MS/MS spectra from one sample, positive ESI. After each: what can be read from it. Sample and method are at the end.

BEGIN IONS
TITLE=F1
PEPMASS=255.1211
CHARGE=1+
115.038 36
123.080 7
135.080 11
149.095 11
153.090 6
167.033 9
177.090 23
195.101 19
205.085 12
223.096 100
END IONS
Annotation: Ion C13H19O5+, likely [M+H]+ of C13H18O5; structure open. RT = 403 s.
Peak formulas, by exact mass: 115.038 = C5H7O3+ (C8H12O2 lost); 123.080 = C8H11O+ (C5H8O4 lost); 135.080 = C9H11O+ (C4H8O4 lost); 149.095 = C10H13O+ (C3H6O4 lost); 153.090 = C9H13O2+ (C4H6O3 lost); 167.033 = C8H7O4+ (C5H12O lost); 177.090 = C11H13O2+ (C2H6O3 lost); 195.101 = C11H15O3+ (C2H4O2 lost); 205.085 = C12H13O3+ (CH6O2 lost); 223.096 = C12H15O4+ (CH4O lost)

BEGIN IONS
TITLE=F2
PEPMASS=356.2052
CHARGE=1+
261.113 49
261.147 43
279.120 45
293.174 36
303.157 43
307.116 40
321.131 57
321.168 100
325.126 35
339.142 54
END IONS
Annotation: Ion C18H30NO6+, likely [M+NH4]+ of C18H26O6; structure open. RT = 380 s.
Peak formulas, by exact mass: 261.147 = C16H21O3+ (C2H9NO3 lost); 293.174 = C17H25O4+ (CH5NO2 lost); 303.157 = C18H23O4+ (2 H2O + NH3 lost); 321.168 = C18H25O5+ (H2O + NH3 lost)

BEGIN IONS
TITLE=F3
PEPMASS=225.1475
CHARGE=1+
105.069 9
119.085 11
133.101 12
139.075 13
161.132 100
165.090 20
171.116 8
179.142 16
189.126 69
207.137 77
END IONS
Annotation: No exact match. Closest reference: Loliolide, CC1(C)CC(O)CC2(C)OC(=O)C=C12 ([M+H]+ 197.1172), shifted by +28.0313 (+C2H4). So [M+H]+ of C13H20O3. Treat the relationship as a lead only. RT = 416 s.
Peak formulas, by exact mass: 105.069 = C8H9+ (C5H12O3 lost); 119.085 = C9H11+ (C4H10O3 lost); 133.101 = C10H13+ (C3H8O3 lost); 161.132 = C12H17+ (CH2O2 + H2O lost); 165.090 = C10H13O2+ (C3H8O lost); 171.116 = C13H15+ (3 H2O lost); 179.142 = C12H19O+ (CH2O2 lost); 189.126 = C13H17O+ (2 H2O lost); 207.137 = C13H19O2+ (H2O lost)

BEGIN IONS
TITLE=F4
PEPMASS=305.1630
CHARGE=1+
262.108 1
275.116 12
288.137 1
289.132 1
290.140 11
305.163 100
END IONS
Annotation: Ion C20H21N2O+, likely [M+H]+ of C20H20N2O; structure open. RT = 442 s.
Possible structures for C20H20N2O [M+H]+ (probability): Cc1coc2c3ccc4c(c3c3[nH]cnc3c12)CCCC4(C)C (0.12); not listed (0.88)
Peak formulas, by exact mass: 275.116 = C18H15N2O+ (C2H6 lost); 288.137 = C20H18NO+ (NH3 lost); 289.132 = C19H17N2O+ (CH4 lost); 290.140 = C19H18N2O+•; 305.163 = precursor

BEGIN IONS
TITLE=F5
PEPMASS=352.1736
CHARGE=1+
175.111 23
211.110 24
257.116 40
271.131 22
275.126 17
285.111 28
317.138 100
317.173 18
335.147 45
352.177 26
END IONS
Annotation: Ion C18H26NO6+, likely [M+NH4]+ of C18H22O6; structure open. RT = 387 s.
Peak formulas, by exact mass: 175.111 = C12H15O+ (C6H11NO5 lost); 211.110 = C15H15O+ (C3H11NO5 lost); 257.116 = C16H17O3+ (C2H9NO3 lost); 271.131 = C17H19O3+ (CH7NO3 lost); 275.126 = C16H19O4+ (C2H7NO2 lost); 285.111 = C17H17O4+ (CH9NO2 lost); 317.138 = C18H21O5+ (H2O + NH3 lost); 335.147 = C18H23O6+ (NH3 lost); 352.177 = precursor

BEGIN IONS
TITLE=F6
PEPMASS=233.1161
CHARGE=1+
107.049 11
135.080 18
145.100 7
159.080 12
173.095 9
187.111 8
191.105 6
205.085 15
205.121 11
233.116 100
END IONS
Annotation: The ion is C14H17O3+. RT = 412 s.
Peak formulas, by exact mass: 107.049 = C7H7O+ (C7H10O2 lost); 135.080 = C9H11O+ (C5H6O2 lost); 145.100 = C11H13+ (C3H4O3 lost); 159.080 = C11H11O+ (C3H6O2 lost); 173.095 = C12H13O+ (C2H4O2 lost); 187.111 = C13H15O+ (CH2O2 lost); 191.105 = C12H15O2+ (C2H2O lost); 205.085 = C12H13O3+ (C2H4 lost); 205.121 = C13H17O2+ (CO lost); 233.116 = precursor

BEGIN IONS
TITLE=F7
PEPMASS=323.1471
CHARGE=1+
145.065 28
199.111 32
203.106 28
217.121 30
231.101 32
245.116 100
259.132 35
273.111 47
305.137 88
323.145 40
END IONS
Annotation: Ion C17H23O6+, likely [M+H]+ of C17H22O6; structure open. RT = 394 s.
Peak formulas, by exact mass: 145.065 = C10H9O+ (C7H14O5 lost); 199.111 = C14H15O+ (C3H8O5 lost); 203.106 = C13H15O2+ (C4H8O4 lost); 217.121 = C14H17O2+ (C3H6O4 lost); 231.101 = C14H15O3+ (C3H8O3 lost); 245.116 = C15H17O3+ (C2H6O3 lost); 259.132 = C16H19O3+ (CH2O2 + H2O lost); 273.111 = C16H17O4+ (CH6O2 lost); 305.137 = C17H21O5+ (H2O lost); 323.145 = precursor

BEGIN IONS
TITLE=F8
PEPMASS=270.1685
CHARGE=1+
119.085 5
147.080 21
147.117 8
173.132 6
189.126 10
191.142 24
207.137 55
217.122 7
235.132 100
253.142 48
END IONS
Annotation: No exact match. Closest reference: Ambrosic acid, C=C(C(=O)O)C1CC2(C)C(=O)CCC23OC1CC3C ([M+NH4]+ 282.1700), shifted by -12.0000 (-C). That gives C14H20O4 ([M+NH4]+). The scaffold is a hypothesis. RT = 425 s.
Peak formulas, by exact mass: 119.085 = C9H11+ (C5H13NO4 lost); 147.080 = C10H11O+ (C4H13NO3 lost); 147.117 = C11H15+ (C3H9NO4 lost); 173.132 = C13H17+ (CH7NO4 lost); 189.126 = C13H17O+ (CH7NO3 lost); 191.142 = C13H19O+ (CH5NO3 lost); 207.137 = C13H19O2+ (CH5NO2 lost); 217.122 = C14H17O2+ (2 H2O + NH3 lost); 235.132 = C14H19O3+ (H2O + NH3 lost); 253.142 = C14H21O4+ (NH3 lost)

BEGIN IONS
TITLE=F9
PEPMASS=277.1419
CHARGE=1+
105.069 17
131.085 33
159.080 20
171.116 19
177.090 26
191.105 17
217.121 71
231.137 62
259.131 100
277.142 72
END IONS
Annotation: The ion is C16H21O4+. RT = 440 s.
Peak formulas, by exact mass: 105.069 = C8H9+ (C8H12O4 lost); 131.085 = C10H11+ (C6H10O4 lost); 159.080 = C11H11O+ (C5H10O3 lost); 171.116 = C13H15+ (C3H6O4 lost); 177.090 = C11H13O2+ (C5H8O2 lost); 191.105 = C12H15O2+ (C4H6O2 lost); 217.121 = C14H17O2+ (C2H4O2 lost); 231.137 = C15H19O2+ (CH2O2 lost); 259.131 = C16H19O3+ (H2O lost); 277.142 = precursor

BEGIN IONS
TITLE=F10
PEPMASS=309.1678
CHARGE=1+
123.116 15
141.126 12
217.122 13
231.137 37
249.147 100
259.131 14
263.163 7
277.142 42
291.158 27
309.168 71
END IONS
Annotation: The ion is C17H25O5+. RT = 455 s.
Peak formulas, by exact mass: 123.116 = C9H15+ (C8H10O5 lost); 141.126 = C9H17O+ (C8H8O4 lost); 217.122 = C14H17O2+ (C3H8O3 lost); 231.137 = C15H19O2+ (C2H6O3 lost); 249.147 = C15H21O3+ (C2H4O2 lost); 259.131 = C16H19O3+ (CH6O2 lost); 263.163 = C16H23O3+ (CH2O2 lost); 277.142 = C16H21O4+ (CH4O lost); 291.158 = C17H23O4+ (H2O lost); 309.168 = precursor

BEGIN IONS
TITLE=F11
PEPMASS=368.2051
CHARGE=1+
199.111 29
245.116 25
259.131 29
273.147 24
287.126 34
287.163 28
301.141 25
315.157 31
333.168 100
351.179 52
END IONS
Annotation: Ion C19H30NO6+, likely [M+NH4]+ of C19H26O6; structure open. RT = 404 s.
Peak formulas, by exact mass: 199.111 = C14H15O+ (C5H15NO5 lost); 273.147 = C17H21O3+ (C2H9NO3 lost); 287.126 = C17H19O4+ (C2H11NO2 lost); 287.163 = C18H23O3+ (CH7NO3 lost); 301.141 = C18H21O4+ (CH9NO2 lost); 315.157 = C19H23O4+ (2 H2O + NH3 lost); 333.168 = C19H25O5+ (H2O + NH3 lost); 351.179 = C19H27O6+ (NH3 lost)

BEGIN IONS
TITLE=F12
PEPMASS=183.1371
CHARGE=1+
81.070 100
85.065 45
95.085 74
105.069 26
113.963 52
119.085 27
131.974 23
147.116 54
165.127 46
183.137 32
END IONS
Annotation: The ion is C11H19O2+. RT = 458 s.
Peak formulas, by exact mass: 81.070 = C6H9+ (C5H10O2 lost); 85.065 = C5H9O+ (C6H10O lost); 95.085 = C7H11+ (C4H8O2 lost); 105.069 = C8H9+ (C3H10O2 lost); 119.085 = C9H11+ (C2H8O2 lost); 147.116 = C11H15+ (2 H2O lost); 165.127 = C11H17O+ (H2O lost); 183.137 = precursor

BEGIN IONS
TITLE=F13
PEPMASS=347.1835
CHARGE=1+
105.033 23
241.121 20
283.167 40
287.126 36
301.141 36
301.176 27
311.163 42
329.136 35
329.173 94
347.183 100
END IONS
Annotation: The ion is C20H27O5+. RT = 416 s.
Peak formulas, by exact mass: 105.033 = C7H5O+; 241.121 = C16H17O2+ (C4H10O3 lost); 287.126 = C17H19O4+ (C3H8O lost); 301.141 = C18H21O4+ (C2H6O lost); 311.163 = C20H23O3+ (2 H2O lost); 329.173 = C20H25O4+ (H2O lost); 347.183 = precursor

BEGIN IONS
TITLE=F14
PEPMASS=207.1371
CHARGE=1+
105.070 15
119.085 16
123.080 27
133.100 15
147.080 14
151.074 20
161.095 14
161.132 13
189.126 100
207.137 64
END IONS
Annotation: The ion is C13H19O2+. RT = 385 s.
Possible structures for C13H18O2 [M+H]+ (probability): 4-Oxo-b-ionone, CC(=O)C=CC1=C(C)C(=O)CCC1(C)C (0.07); 3,5,5-trimethyl-4-[(E)-3-oxobut-1-enyl]cyclohex-2-en-1-one, CC(=O)C=CC1C(C)=CC(=O)CC1(C)C (0.05); CC1=CCC2(O1)C(C)=CC(=O)CC2(C)C (0.05); not listed (0.83)
Peak formulas, by exact mass: 105.070 = C8H9+ (C5H10O2 lost); 119.085 = C9H11+ (C4H8O2 lost); 123.080 = C8H11O+ (C5H8O lost); 133.100 = C10H13+ (C3H6O2 lost); 147.080 = C10H11O+ (C3H8O lost); 151.074 = C9H11O2+ (C4H8 lost); 161.095 = C11H13O+ (C2H6O lost); 161.132 = C12H17+ (CH2O2 lost); 189.126 = C13H17O+ (H2O lost); 207.137 = precursor

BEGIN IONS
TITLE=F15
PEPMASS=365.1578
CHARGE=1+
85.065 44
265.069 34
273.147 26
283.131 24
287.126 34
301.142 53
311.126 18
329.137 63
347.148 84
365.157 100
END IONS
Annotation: Ion C19H25O7+, likely [M+H]+ of C19H24O7; structure open. RT = 415 s.
Peak formulas, by exact mass: 85.065 = C5H9O+; 265.069 = C13H13O6+ (C6H12O lost); 273.147 = C17H21O3+ (C2H4O4 lost); 283.131 = C18H19O3+ (CH6O4 lost); 287.126 = C17H19O4+ (C2H6O3 lost); 301.142 = C18H21O4+ (CH2O2 + H2O lost); 311.126 = C19H19O4+ (3 H2O lost); 329.137 = C19H21O5+ (2 H2O lost); 347.148 = C19H23O6+ (H2O lost); 365.157 = precursor

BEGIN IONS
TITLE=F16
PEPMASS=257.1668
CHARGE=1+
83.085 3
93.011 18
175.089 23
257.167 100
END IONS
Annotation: Ion C13H25N2OS+, likely [M+H]+ of C13H24N2OS; structure open. RT = 418 s.
Peak formulas, by exact mass: 83.085 = C6H11+ (C7H14N2OS lost); 175.089 = C7H15N2OS+ (C6H10 lost); 257.167 = precursor

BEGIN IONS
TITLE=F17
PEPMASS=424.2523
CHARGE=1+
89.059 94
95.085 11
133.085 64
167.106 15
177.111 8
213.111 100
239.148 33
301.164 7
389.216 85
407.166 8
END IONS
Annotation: Ion C19H38NO9+, likely [M+NH4]+ of C19H34O9; structure open. Class: Carboxylic acids and derivatives. RT = 386 s.
Peak formulas, by exact mass: 89.059 = C4H9O2+; 95.085 = C7H11+; 133.085 = C6H13O3+; 167.106 = C10H15O2+; 177.111 = C8H17O4+; 213.111 = C11H17O4+; 239.148 = C10H23O6+ (C9H15NO3 lost); 389.216 = C19H33O8+ (H2O + NH3 lost)

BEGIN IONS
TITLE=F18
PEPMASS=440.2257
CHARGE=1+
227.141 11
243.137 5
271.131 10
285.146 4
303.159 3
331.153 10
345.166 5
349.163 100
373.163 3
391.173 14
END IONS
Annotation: Ion C22H34NO8+, likely [M+NH4]+ of C22H30O8; structure open. RT = 443 s.
Peak formulas, by exact mass: 243.137 = C16H19O2+ (C6H15NO6 lost); 331.153 = C19H23O5+ (C3H11NO3 lost); 349.163 = C19H25O6+ (C3H9NO2 lost); 391.173 = C21H27O7+ (CH7NO lost)

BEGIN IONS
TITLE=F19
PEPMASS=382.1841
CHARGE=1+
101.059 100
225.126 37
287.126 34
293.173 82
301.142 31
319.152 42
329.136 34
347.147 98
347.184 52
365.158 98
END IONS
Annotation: Ion C19H28NO7+, likely [M+NH4]+ of C19H24O7; structure open. RT = 430 s.
Peak formulas, by exact mass: 101.059 = C5H9O2+; 225.126 = C16H17O+ (C3H11NO6 lost); 287.126 = C17H19O4+ (C2H9NO3 lost); 293.173 = C17H25O4+ (C2H3NO3 lost); 301.142 = C18H21O4+ (CH7NO3 lost); 319.152 = C18H23O5+ (CH5NO2 lost); 329.136 = C19H21O5+ (2 H2O + NH3 lost); 347.147 = C19H23O6+ (H2O + NH3 lost); 365.158 = C19H25O7+ (NH3 lost)

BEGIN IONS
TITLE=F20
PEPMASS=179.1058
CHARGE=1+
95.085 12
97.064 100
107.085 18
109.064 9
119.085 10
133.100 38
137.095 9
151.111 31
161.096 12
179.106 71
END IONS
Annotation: The ion is C11H15O2+. RT = 395 s.
Peak formulas, by exact mass: 95.085 = C7H11+ (C4H4O2 lost); 97.064 = C6H9O+ (C5H6O lost); 107.085 = C8H11+ (C3H4O2 lost); 109.064 = C7H9O+ (C4H6O lost); 119.085 = C9H11+ (C2H4O2 lost); 133.100 = C10H13+ (CH2O2 lost); 137.095 = C9H13O+ (C2H2O lost); 151.111 = C10H15O+ (CO lost); 161.096 = C11H13O+ (H2O lost); 179.106 = precursor

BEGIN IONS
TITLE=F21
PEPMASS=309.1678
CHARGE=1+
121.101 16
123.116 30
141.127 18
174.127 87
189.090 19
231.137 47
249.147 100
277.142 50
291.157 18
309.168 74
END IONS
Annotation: The ion is C17H25O5+. RT = 427 s.
Peak formulas, by exact mass: 121.101 = C9H13+ (C8H12O5 lost); 123.116 = C9H15+ (C8H10O5 lost); 141.127 = C9H17O+ (C8H8O4 lost); 189.090 = C12H13O2+ (C5H12O3 lost); 231.137 = C15H19O2+ (C2H6O3 lost); 249.147 = C15H21O3+ (C2H4O2 lost); 277.142 = C16H21O4+ (CH4O lost); 291.157 = C17H23O4+ (H2O lost); 309.168 = precursor

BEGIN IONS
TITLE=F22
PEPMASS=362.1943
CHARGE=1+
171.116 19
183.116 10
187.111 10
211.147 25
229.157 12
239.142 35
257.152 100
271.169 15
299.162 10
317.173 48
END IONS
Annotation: The ion is C20H28NO5+. RT = 406 s.
Possible structures for C20H24O5 [M+NH4]+ (probability): C=C(C)C12CCC(C)C3(CC(c4ccoc4)OC3=O)C1CCC(=O)O2 (0.06); C=C1CC23CC1CCC2C12CC4OC4C(C)(C(=O)O1)C2C3C(=O)OC (0.05); CC1=C(C)C2CC(=O)C3=C(C(=O)OC(=O)C4(CC4C)C3O)C2(C)CC1 (0.03); CC(C)c1cc2c(c(=O)oc1=O)C13CCCC(C)(C)C1CC2OC3=O (0.03); not listed (0.83)
Peak formulas, by exact mass: 171.116 = C13H15+ (C7H13NO5 lost); 183.116 = C14H15+ (C6H13NO5 lost); 187.111 = C13H15O+ (C7H13NO4 lost); 211.147 = C16H19+ (C4H9NO5 lost); 229.157 = C16H21O+ (C4H7NO4 lost); 239.142 = C17H19O+ (C3H9NO4 lost); 257.152 = C17H21O2+ (C3H7NO3 lost); 271.169 = C18H23O2+ (C2H5NO3 lost); 317.173 = C19H25O4+ (CH3NO lost)

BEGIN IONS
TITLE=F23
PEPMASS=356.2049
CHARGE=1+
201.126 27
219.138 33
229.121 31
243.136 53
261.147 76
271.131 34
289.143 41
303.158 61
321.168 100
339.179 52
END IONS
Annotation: Ion C18H30NO6+, likely [M+NH4]+ of C18H26O6; structure open. RT = 446 s.
Peak formulas, by exact mass: 219.138 = C14H19O2+ (C4H11NO4 lost); 229.121 = C15H17O2+ (C3H13NO4 lost); 243.136 = C16H19O2+ (C2H11NO4 lost); 261.147 = C16H21O3+ (C2H9NO3 lost); 271.131 = C17H19O3+ (CH11NO3 lost); 289.143 = C17H21O4+ (CH9NO2 lost); 303.158 = C18H23O4+ (2 H2O + NH3 lost); 321.168 = C18H25O5+ (H2O + NH3 lost); 339.179 = C18H27O6+ (NH3 lost)

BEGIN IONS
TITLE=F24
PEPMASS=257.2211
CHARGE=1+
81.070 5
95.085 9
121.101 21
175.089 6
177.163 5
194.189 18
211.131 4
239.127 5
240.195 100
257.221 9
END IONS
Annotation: Ion C14H29N2O2+, likely [M+H]+ of C14H28N2O2; structure open. Class: Fatty Acyls. RT = 414 s.
Possible structures (probability): tetradecanediamide, NC(=O)CCCCCCCCCCCCC(N)=O as [M+H]+ (0.44); 13-cyanotridecanoic acid, N#CCCCCCCCCCCCCC(=O)O as [M+NH4]+ (0.07); not listed (0.49)
Peak formulas, by exact mass: 81.070 = C6H9+ (C8H20N2O2 lost); 95.085 = C7H11+ (C7H18N2O2 lost); 121.101 = C9H13+ (C5H16N2O2 lost); 177.163 = C13H21+ (CH8N2O2 lost); 194.189 = C13H24N+ (CH5NO2 lost); 240.195 = C14H26NO2+ (NH3 lost); 257.221 = precursor

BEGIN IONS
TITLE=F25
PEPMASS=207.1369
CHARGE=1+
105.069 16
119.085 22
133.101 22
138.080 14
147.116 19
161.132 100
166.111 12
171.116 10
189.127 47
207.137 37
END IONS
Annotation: The ion is C13H19O2+. RT = 416 s.
Peak formulas, by exact mass: 105.069 = C8H9+ (C5H10O2 lost); 119.085 = C9H11+ (C4H8O2 lost); 133.101 = C10H13+ (C3H6O2 lost); 147.116 = C11H15+ (C2H4O2 lost); 161.132 = C12H17+ (CH2O2 lost); 171.116 = C13H15+ (2 H2O lost); 189.127 = C13H17O+ (H2O lost); 207.137 = precursor

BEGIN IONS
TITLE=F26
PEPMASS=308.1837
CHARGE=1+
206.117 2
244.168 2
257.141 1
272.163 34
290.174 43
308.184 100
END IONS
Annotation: Ion C17H26NO4+, likely [M+H]+ of C17H25NO4; structure open. RT = 418 s.
Peak formulas, by exact mass: 272.163 = C17H22NO2+ (2 H2O lost); 290.174 = C17H24NO3+ (H2O lost); 308.184 = precursor

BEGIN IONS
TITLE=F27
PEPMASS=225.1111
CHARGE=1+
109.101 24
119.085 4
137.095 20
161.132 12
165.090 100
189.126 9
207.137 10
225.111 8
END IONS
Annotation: Ion C12H17O4+, likely [M+H]+ of C12H16O4; structure open. RT = 418 s.
Possible structures for C12H16O4 [M+H]+ (probability): COC(=O)C12CCC(C)(C(=O)C1=O)C2(C)C (0.25); CC(=O)OC1CC2C(=O)C(=O)C1(C)C2(C)C (0.25); methyl 5-methyl-2,6-dioxobicyclo[3.3.1]nonane-1-carboxylate, COC(=O)C12CCC(=O)C(C)(CCC1=O)C2 (0.12); C=C(C)C1(C(=O)OC)CCC(=O)C(C)C1=O (0.09); not listed (0.29)
Peak formulas, by exact mass: 109.101 = C8H13+ (C4H4O4 lost); 137.095 = C9H13O+ (C3H4O3 lost); 165.090 = C10H13O2+ (C2H4O2 lost); 225.111 = precursor

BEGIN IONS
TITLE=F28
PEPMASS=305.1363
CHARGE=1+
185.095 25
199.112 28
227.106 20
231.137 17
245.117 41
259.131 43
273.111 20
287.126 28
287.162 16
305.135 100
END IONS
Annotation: The ion is C17H21O5+. RT = 394 s.
Peak formulas, by exact mass: 185.095 = C13H13O+ (C4H8O4 lost); 199.112 = C14H15O+ (C3H6O4 lost); 227.106 = C15H15O2+ (C2H6O3 lost); 231.137 = C15H19O2+ (C2H2O3 lost); 245.117 = C15H17O3+ (C2H4O2 lost); 259.131 = C16H19O3+ (CH2O2 lost); 273.111 = C16H17O4+ (CH4O lost); 287.126 = C17H19O4+ (H2O lost); 305.135 = precursor

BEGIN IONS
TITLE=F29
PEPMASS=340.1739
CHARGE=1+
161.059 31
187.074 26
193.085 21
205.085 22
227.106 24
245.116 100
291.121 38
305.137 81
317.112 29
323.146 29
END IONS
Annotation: Ion C17H26NO6+, likely [M+NH4]+ of C17H22O6; structure open. RT = 409 s.
Peak formulas, by exact mass: 161.059 = C10H9O2+ (C7H17NO4 lost); 187.074 = C12H11O2+ (C5H15NO4 lost); 193.085 = C11H13O3+ (C6H13NO3 lost); 205.085 = C12H13O3+ (C5H13NO3 lost); 227.106 = C15H15O2+ (C2H11NO4 lost); 245.116 = C15H17O3+ (C2H9NO3 lost); 291.121 = C16H19O5+ (CH7NO lost); 305.137 = C17H21O5+ (H2O + NH3 lost); 323.146 = C17H23O6+ (NH3 lost)

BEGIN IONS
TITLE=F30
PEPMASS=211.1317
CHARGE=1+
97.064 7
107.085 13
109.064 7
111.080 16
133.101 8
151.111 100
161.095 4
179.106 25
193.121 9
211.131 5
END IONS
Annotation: The ion is C12H19O3+. RT = 400 s.
Peak formulas, by exact mass: 97.064 = C6H9O+ (C6H10O2 lost); 107.085 = C8H11+ (C4H8O3 lost); 109.064 = C7H9O+ (C5H10O2 lost); 111.080 = C7H11O+ (C5H8O2 lost); 133.101 = C10H13+ (C2H6O3 lost); 151.111 = C10H15O+ (C2H4O2 lost); 179.106 = C11H15O2+ (CH4O lost); 193.121 = C12H17O2+ (H2O lost); 211.131 = precursor

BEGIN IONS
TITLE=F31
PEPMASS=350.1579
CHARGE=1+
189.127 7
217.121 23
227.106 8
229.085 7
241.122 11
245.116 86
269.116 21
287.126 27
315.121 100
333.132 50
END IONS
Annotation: Ion C18H24NO6+, likely [M+NH4]+ of C18H20O6; structure open. RT = 434 s.
Possible structures for C18H20O6 [M+NH4]+ (probability): Bybetaochlamic acid, CCCC1CC2=C(CC(CC)CC3=C1C(=O)OC3=O)C(=O)OC2=O (0.15); CCC1C=C2C(=O)OC(O)=C2CC2(C)C(=O)OC(=O)C2=CC1CC (0.06); agnestadride A, CCC=CC1=C2CCC3=C(C(=O)OC3=O)C(CCC)C2(O)OC1=O (0.05); CCCC1CC2=C(C(=O)OC2=O)C(CCC)CC2=C1C(=O)OC2=O (0.04); CC(C)C1CC2=C(C(=O)OC2=O)C(C(C)C)CC2=C1C(=O)OC2=O (0.04); not listed (0.66)
Peak formulas, by exact mass: 189.127 = C13H17O+ (C5H7NO5 lost); 217.121 = C14H17O2+ (C4H7NO4 lost); 227.106 = C15H15O2+ (C3H9NO4 lost); 229.085 = C14H13O3+ (C4H11NO3 lost); 241.122 = C16H17O2+ (C2H7NO4 lost); 245.116 = C15H17O3+ (C3H7NO3 lost); 269.116 = C17H17O3+ (CH7NO3 lost); 287.126 = C17H19O4+ (CH5NO2 lost); 315.121 = C18H19O5+ (H2O + NH3 lost); 333.132 = C18H21O6+ (NH3 lost)

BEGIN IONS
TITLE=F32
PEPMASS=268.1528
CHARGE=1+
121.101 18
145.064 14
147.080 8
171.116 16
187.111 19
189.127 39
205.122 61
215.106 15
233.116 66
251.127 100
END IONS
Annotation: Ion C14H22NO4+, likely [M+NH4]+ of C14H18O4; structure open. RT = 413 s.
Peak formulas, by exact mass: 121.101 = C9H13+ (C5H9NO4 lost); 145.064 = C10H9O+ (C4H13NO3 lost); 147.080 = C10H11O+ (C4H11NO3 lost); 171.116 = C13H15+ (CH7NO4 lost); 187.111 = C13H15O+ (CH7NO3 lost); 189.127 = C13H17O+ (CH5NO3 lost); 205.122 = C13H17O2+ (CH5NO2 lost); 215.106 = C14H15O2+ (2 H2O + NH3 lost); 233.116 = C14H17O3+ (H2O + NH3 lost); 251.127 = C14H19O4+ (NH3 lost)

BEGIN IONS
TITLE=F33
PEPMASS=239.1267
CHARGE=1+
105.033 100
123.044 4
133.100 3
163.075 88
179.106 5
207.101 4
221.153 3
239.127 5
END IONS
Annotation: Ion C13H19O4+, likely [M+H]+ of C13H18O4; structure open. Class: Benzene and substituted derivatives. RT = 449 s.
Peak formulas, by exact mass: 105.033 = C7H5O+ (C6H14O3 lost); 163.075 = C10H11O2+ (C3H8O2 lost); 179.106 = C11H15O2+ (C2H4O2 lost); 239.127 = precursor

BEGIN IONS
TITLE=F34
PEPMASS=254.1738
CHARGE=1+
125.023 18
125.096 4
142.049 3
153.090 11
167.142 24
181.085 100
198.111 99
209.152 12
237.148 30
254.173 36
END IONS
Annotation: The ion is C14H24NO3+. RT = 455 s.
Peak formulas, by exact mass: 125.023 = C6H5O3+ (C8H19N lost); 153.090 = C9H13O2+ (C5H11NO lost); 167.142 = C11H19O+ (C3H5NO2 lost); 181.085 = C10H13O3+ (C4H11N lost); 198.111 = C10H16NO3+ (C4H8 lost); 209.152 = C13H21O2+ (CH3NO lost); 237.148 = C14H21O3+ (NH3 lost); 254.173 = precursor

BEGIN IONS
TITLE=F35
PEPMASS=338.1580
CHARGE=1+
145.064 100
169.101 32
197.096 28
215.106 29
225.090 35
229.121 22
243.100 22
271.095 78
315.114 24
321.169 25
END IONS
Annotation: Ion C17H24NO6+, likely [M+NH4]+ of C17H20O6; structure open. RT = 448 s.
Possible structures for C17H20O6 [M+NH4]+ (probability): Oidiolactone A, COC1OC(=O)C=C2C3(C)CCCC4(C)C(=O)OC(C43)C3OC213 (0.17); Oidiolactone I, COC(=O)C=C1C2(C)CCCC3(C)C(=O)OC(C32)C2OC12C=O (0.10); not listed (0.73)
Peak formulas, by exact mass: 145.064 = C10H9O+ (C7H15NO5 lost); 169.101 = C13H13+ (C4H11NO6 lost); 197.096 = C14H13O+ (C3H11NO5 lost); 215.106 = C14H15O2+ (C3H9NO4 lost); 225.090 = C15H13O2+ (C2H11NO4 lost); 229.121 = C15H17O2+ (C2H7NO4 lost); 243.100 = C15H15O3+ (C2H9NO3 lost); 271.095 = C16H15O4+ (CH9NO2 lost)

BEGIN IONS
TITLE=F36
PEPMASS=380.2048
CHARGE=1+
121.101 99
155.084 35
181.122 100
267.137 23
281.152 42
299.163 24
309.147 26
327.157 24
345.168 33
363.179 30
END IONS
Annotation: Ion C20H30NO6+, likely [M+NH4]+ of C20H26O6; structure open. RT = 411 s.
Peak formulas, by exact mass: 121.101 = C9H13+; 155.084 = C12H11+; 181.122 = C11H17O2+ (C9H13NO4 lost); 267.137 = C18H19O2+ (C2H11NO4 lost); 281.152 = C19H21O2+ (CH9NO4 lost); 299.163 = C19H23O3+ (CH7NO3 lost); 309.147 = C20H21O3+ (H9NO3 lost); 327.157 = C20H23O4+ (2 H2O + NH3 lost); 345.168 = C20H25O5+ (H2O + NH3 lost); 363.179 = C20H27O6+ (NH3 lost)

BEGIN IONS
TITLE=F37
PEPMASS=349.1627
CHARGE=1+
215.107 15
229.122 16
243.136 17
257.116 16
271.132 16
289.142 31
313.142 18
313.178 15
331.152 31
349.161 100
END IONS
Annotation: Ion C19H25O6+, likely [M+H]+ of C19H24O6; structure open. RT = 389 s.
Peak formulas, by exact mass: 215.107 = C14H15O2+ (C5H10O4 lost); 229.122 = C15H17O2+ (C4H8O4 lost); 243.136 = C16H19O2+ (C3H6O4 lost); 257.116 = C16H17O3+ (C3H8O3 lost); 271.132 = C17H19O3+ (C2H6O3 lost); 289.142 = C17H21O4+ (C2H4O2 lost); 313.142 = C19H21O4+ (2 H2O lost); 331.152 = C19H23O5+ (H2O lost); 349.161 = precursor

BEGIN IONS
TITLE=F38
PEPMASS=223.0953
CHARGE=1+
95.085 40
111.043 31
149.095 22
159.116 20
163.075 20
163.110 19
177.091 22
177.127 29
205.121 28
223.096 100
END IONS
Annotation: The ion is C12H15O4+. RT = 404 s.
Peak formulas, by exact mass: 95.085 = C7H11+ (C5H4O4 lost); 111.043 = C6H7O2+ (C6H8O2 lost); 149.095 = C10H13O+ (C2H2O3 lost); 163.075 = C10H11O2+ (C2H4O2 lost); 177.091 = C11H13O2+ (CH2O2 lost); 223.096 = precursor

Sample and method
Source given for the study: environmental samples
Instrument: Q Exactive
Study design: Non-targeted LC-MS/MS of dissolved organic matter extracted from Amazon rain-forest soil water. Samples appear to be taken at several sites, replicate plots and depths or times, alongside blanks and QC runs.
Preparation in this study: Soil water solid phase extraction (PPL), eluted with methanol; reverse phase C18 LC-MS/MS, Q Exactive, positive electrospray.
Setting: Amazon rain-forest soil
Method: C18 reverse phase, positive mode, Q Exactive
Material: soil dissolved organic matter
Extract: solid phase extraction (PPL), methanol
Project: Soil DOM
